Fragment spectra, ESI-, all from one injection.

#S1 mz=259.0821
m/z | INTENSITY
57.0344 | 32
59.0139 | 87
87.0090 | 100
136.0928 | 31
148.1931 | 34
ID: Ion formula C11H15O7-; adduct and structure open. tR 1602 s. CE 30.
Fragment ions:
57.0344: C3H5O-
59.0139: C2H3O2-
87.0090: C3H3O3-
Candidates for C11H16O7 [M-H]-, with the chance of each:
CC(=O)OC1C(C)OC(O)(C(C)=O)C1(O)C(C)=O (9%)
CC(=O)C1(O)OC(C)C(O)(C(C)=O)C1(O)C(C)=O (8%)
CC(=O)OC1C(C)OC(O)(C(C)=O)C1OC(C)=O (3%)
something else (80%)

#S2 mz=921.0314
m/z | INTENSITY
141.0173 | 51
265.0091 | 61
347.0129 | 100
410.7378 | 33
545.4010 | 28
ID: Not annotated. tR 1583 s. CE 30.

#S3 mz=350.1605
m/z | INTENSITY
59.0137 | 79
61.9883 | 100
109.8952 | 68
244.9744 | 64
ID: Ion formula C18H24NO6-; adduct and structure open. tR 1586 s. CE 30.
Fragment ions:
59.0137: C2H3O2-

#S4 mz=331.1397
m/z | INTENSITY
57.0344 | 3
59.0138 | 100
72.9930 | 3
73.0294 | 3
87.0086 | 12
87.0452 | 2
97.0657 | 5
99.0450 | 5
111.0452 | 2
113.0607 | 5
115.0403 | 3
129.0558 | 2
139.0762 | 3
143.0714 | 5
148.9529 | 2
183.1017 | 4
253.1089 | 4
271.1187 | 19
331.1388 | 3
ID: Ion formula C15H23O8-; adduct and structure open. tR 1596 s. CE 30.
Fragment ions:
59.0138: C2H3O2-
87.0086: C3H3O3-
97.0657: C6H9O-
99.0450: C5H7O2-
113.0607: C6H9O2-
143.0714: C7H11O3-
271.1187: C13H19O6-
331.1388: C15H23O8- precursor

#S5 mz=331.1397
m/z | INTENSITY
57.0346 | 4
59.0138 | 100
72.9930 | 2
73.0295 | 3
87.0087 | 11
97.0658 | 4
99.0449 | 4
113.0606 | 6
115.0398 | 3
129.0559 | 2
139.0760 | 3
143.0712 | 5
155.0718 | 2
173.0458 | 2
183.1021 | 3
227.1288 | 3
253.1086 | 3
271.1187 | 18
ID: Ion formula C15H23O8-; adduct and structure open. tR 1602 s. CE 30.
Fragment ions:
59.0138: C2H3O2-
87.0087: C3H3O3-
99.0449: C5H7O2-
113.0606: C6H9O2-
143.0712: C7H11O3-
271.1187: C13H19O6-

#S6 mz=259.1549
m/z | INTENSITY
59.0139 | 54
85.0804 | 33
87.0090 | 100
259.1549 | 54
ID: Ion formula C13H23O5-; adduct and structure open. tR 1593 s. CE 30.
Fragment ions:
59.0139: C2H3O2-
87.0090: C3H3O3-
259.1549: C13H23O5- precursor

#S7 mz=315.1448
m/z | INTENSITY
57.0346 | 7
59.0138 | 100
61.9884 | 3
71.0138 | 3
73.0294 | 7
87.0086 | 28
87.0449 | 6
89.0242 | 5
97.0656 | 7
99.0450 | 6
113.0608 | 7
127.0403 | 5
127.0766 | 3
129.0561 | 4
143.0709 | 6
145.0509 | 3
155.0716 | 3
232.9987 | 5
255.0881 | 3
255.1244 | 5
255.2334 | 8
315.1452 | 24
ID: Tentative composition C15H23O7-. tR 1598 s. CE 30.
Fragment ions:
57.0346: C3H5O-
59.0138: C2H3O2-
73.0294: C3H5O2-
87.0086: C3H3O3-
87.0449: C4H7O2-
89.0242: C3H5O3-
97.0656: C6H9O-
99.0450: C5H7O2-
113.0608: C6H9O2-
127.0403: C6H7O3-
143.0709: C7H11O3-
255.1244: C13H19O5-
315.1452: C15H23O7- precursor

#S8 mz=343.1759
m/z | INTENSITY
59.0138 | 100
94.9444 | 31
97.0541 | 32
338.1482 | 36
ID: Ion formula C17H27O7-; adduct and structure open. tR 1599 s. CE 30.
Fragment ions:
59.0138: C2H3O2-

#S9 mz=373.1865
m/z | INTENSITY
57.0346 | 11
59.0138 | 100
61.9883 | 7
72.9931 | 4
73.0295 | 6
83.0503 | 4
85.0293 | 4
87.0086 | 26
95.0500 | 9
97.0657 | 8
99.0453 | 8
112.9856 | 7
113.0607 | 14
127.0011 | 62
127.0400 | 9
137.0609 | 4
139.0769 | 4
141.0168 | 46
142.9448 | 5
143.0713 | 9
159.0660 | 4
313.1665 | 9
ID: Ion formula C18H29O8-; adduct and structure open. tR 1593 s. CE 30.
Fragment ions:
57.0346: C3H5O-
59.0138: C2H3O2-
72.9931: C2HO3-
73.0295: C3H5O2-
85.0293: C4H5O2-
87.0086: C3H3O3-
95.0500: C6H7O-
97.0657: C6H9O-
99.0453: C5H7O2-
113.0607: C6H9O2-
127.0400: C6H7O3-
143.0713: C7H11O3-
159.0660: C7H11O4-
313.1665: C16H25O6-

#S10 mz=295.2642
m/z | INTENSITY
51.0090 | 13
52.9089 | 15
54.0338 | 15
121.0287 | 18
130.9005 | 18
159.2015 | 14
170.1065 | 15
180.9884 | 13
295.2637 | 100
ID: Unassigned. tR 1592 s. CE 30.

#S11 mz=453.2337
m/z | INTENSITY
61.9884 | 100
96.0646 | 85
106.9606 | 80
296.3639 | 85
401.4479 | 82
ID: Unknown. tR 1585 s. CE 30.

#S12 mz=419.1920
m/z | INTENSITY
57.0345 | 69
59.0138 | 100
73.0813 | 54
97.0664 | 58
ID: Ion formula C19H31O10-; adduct and structure open. tR 1598 s. CE 30.
Fragment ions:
57.0345: C3H5O-
59.0138: C2H3O2-
97.0664: C6H9O-

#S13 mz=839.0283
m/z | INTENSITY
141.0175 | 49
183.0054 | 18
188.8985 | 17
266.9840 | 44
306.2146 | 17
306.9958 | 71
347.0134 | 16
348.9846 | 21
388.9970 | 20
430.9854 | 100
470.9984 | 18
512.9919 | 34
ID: Not annotated. tR 1585 s. CE 30.

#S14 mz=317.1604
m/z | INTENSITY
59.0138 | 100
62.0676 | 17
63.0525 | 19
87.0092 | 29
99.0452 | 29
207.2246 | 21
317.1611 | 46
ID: Ion formula C15H25O7-; adduct and structure open. tR 1595 s. CE 30.
Fragment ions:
59.0138: C2H3O2-
87.0092: C3H3O3-
99.0452: C5H7O2-
317.1611: C15H25O7- precursor

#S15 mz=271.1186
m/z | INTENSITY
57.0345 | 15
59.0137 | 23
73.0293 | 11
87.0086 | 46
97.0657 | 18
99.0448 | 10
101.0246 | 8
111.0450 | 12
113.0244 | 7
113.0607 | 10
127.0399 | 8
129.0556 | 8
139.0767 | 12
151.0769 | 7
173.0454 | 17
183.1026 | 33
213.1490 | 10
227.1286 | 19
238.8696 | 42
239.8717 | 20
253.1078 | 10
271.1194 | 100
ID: Ion formula C13H19O6-; adduct and structure open. This ion alone may not settle the call. tR 1599 s. CE 30.
Fragment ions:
57.0345: C3H5O-
59.0137: C2H3O2-
73.0293: C3H5O2-
87.0086: C3H3O3-
97.0657: C6H9O-
99.0448: C5H7O2-
101.0246: C4H5O3-
111.0450: C6H7O2-
113.0244: C5H5O3-
113.0607: C6H9O2-
127.0399: C6H7O3-
129.0556: C6H9O3-
139.0767: C8H11O2-
151.0769: C9H11O2-
173.0454: C7H9O5-
183.1026: C10H15O3-
227.1286: C12H19O4-
253.1078: C13H17O5-
271.1194: C13H19O6- precursor

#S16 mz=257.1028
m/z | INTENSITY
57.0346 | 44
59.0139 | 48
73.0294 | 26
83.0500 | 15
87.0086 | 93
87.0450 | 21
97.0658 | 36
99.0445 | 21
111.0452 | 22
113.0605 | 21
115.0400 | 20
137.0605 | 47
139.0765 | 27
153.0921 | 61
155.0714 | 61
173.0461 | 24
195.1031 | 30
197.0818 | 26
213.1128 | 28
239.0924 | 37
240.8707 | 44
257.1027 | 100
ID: Ion formula C12H17O6-; adduct and structure open. tR 1600 s. CE 30.
Fragment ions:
57.0346: C3H5O-
59.0139: C2H3O2-
73.0294: C3H5O2-
83.0500: C5H7O-
87.0086: C3H3O3-
87.0450: C4H7O2-
97.0658: C6H9O-
99.0445: C5H7O2-
111.0452: C6H7O2-
113.0605: C6H9O2-
115.0400: C5H7O3-
137.0605: C8H9O2-
139.0765: C8H11O2-
153.0921: C9H13O2-
155.0714: C8H11O3-
173.0461: C7H9O5-
195.1031: C11H15O3-
197.0818: C10H13O4-
213.1128: C11H17O4-
239.0924: C12H15O5-
257.1027: C12H17O6- precursor

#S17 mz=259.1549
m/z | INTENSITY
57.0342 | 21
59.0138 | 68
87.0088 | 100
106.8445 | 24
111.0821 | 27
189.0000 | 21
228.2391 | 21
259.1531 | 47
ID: Ion formula C13H23O5-; adduct and structure open. tR 1599 s. CE 30.
Fragment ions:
57.0342: C3H5O-
59.0138: C2H3O2-
87.0088: C3H3O3-
111.0821: C7H11O-
259.1531: C13H23O5- precursor

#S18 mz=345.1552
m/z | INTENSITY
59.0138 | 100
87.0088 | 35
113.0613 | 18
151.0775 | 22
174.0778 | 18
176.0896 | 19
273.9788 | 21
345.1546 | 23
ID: Ion formula C16H25O8-; adduct and structure open. tR 1597 s. CE 30.
Fragment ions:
59.0138: C2H3O2-
87.0088: C3H3O3-
113.0613: C6H9O2-
345.1546: C16H25O8- precursor

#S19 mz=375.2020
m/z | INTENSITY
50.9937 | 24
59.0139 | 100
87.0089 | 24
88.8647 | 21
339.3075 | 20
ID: Ion formula C18H31O8-; adduct and structure open. tR 1585 s. CE 30.
Fragment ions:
59.0139: C2H3O2-
87.0089: C3H3O3-

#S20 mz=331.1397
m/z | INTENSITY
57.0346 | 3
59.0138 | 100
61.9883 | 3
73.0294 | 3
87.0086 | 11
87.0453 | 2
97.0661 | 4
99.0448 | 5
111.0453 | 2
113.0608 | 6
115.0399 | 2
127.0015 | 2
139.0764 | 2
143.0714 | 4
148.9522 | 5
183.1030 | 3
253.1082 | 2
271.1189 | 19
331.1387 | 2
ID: Ion formula C15H23O8-; adduct and structure open. tR 1591 s. CE 30.
Fragment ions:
59.0138: C2H3O2-
87.0086: C3H3O3-
99.0448: C5H7O2-
113.0608: C6H9O2-
271.1189: C13H19O6-
331.1387: C15H23O8- precursor

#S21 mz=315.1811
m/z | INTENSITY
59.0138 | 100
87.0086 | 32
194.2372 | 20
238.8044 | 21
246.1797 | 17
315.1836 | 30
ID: Ion formula C16H27O6-; adduct and structure open. tR 1600 s. CE 30.
Fragment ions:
59.0138: C2H3O2-
87.0086: C3H3O3-
315.1836: C16H27O6- precursor

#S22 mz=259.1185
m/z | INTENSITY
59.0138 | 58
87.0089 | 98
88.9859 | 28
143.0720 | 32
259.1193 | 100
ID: Ion formula C12H19O6-; adduct and structure open. tR 1603 s. CE 30.
Fragment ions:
59.0138: C2H3O2-
87.0089: C3H3O3-
143.0720: C7H11O3-
259.1193: C12H19O6- precursor

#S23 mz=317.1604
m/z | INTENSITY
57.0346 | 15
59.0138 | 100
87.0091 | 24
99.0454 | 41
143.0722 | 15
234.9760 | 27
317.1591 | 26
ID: Ion formula C15H25O7-; adduct and structure open. tR 1584 s. CE 30.
Fragment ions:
57.0346: C3H5O-
59.0138: C2H3O2-
87.0091: C3H3O3-
99.0454: C5H7O2-
143.0722: C7H11O3-
317.1591: C15H25O7- precursor

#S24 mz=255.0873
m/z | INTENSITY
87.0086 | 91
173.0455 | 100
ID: Ion formula C12H15O6-; adduct and structure open. tR 1600 s. CE 30.
Fragment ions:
87.0086: C3H3O3-
173.0455: C7H9O5-

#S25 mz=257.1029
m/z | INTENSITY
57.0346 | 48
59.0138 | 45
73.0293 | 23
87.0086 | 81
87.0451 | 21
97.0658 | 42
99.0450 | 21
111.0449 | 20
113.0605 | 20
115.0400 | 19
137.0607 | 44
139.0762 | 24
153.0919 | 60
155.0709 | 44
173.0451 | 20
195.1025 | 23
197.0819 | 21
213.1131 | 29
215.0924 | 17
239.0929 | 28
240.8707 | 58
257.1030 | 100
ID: Ion formula C12H17O6-; adduct and structure open. tR 1594 s. CE 30.
Fragment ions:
57.0346: C3H5O-
59.0138: C2H3O2-
73.0293: C3H5O2-
87.0086: C3H3O3-
87.0451: C4H7O2-
97.0658: C6H9O-
99.0450: C5H7O2-
111.0449: C6H7O2-
113.0605: C6H9O2-
115.0400: C5H7O3-
137.0607: C8H9O2-
139.0762: C8H11O2-
153.0919: C9H13O2-
155.0709: C8H11O3-
173.0451: C7H9O5-
195.1025: C11H15O3-
197.0819: C10H13O4-
213.1131: C11H17O4-
215.0924: C10H15O5-
239.0929: C12H15O5-
257.1030: C12H17O6- precursor

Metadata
Source: Caenorhabditis elegans
Mass spectrometer: Thermo Orbitrap ID-X Tribrid
Study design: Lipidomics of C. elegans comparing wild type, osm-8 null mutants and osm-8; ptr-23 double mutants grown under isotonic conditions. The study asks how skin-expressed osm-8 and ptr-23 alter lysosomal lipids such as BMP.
Material: whole worms (day 1 adults)
Medium: NGM plates with OP50, 51 mM NaCl
Method: negative mode lipidomics, C18
Time: day 1 adult
Genotype: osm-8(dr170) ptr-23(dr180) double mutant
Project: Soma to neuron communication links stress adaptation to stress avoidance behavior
